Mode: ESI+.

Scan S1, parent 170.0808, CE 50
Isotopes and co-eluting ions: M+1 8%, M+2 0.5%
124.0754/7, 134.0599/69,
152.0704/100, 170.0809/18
Level 2: pyridoxine | C8H11NO3 | [M+H]+ | Cc1ncc(CO)c(CO)c1O. Belongs to Pyridines and derivatives. tR 2.3 min.
Assigned peaks: 124.0754 C7H10NO+ loss of CH2O2 | 134.0599 C8H8NO+ loss of 2 H2O | 152.0704 C8H10NO2+ loss of H2O | 170.0809 C8H12NO3+ (precursor)

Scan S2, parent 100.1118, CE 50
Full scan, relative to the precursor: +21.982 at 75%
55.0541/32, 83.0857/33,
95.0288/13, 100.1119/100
Ion formula C6H14N+; adduct and structure open. tR 2.3 min.
Assigned peaks: 55.0541 C4H7+ loss of C2H7N | 83.0857 C6H11+ loss of NH3 | 100.1119 C6H14N+ (precursor)

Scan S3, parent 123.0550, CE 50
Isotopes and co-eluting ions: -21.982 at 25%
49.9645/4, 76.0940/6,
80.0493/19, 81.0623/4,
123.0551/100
Likely formula C6H6N2O ([M+H]+, ion C6H7N2O+). tR 2.3 min.
Candidates for C6H6N2O [M+H]+, with the chance of each: Nicotinamide, NC(=O)c1cccnc1 0.43 | Isonicotinamide, NC(=O)c1ccncc1 0.11 | 4H-pyrrolo[1,2-e][1,2,5]oxadiazine, C1=NOc2cccn2C1 0.08 | none of these 0.38
Assigned peaks: 80.0493 C5H6N+ loss of HNCO | 123.0551 C6H7N2O+ (precursor)

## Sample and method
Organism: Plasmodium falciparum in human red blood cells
Mass spectrometer: Thermo Orbitrap Exploris 240
This injection: time: 12 h; treatment: vehicle (DMSO); material: red blood cells; health: infected; strain: PfD7-GFP; chromatography: HILIC; Atlantis Premier BEH Z-HILIC (100 x 2.1mm, 1.7um)
Project: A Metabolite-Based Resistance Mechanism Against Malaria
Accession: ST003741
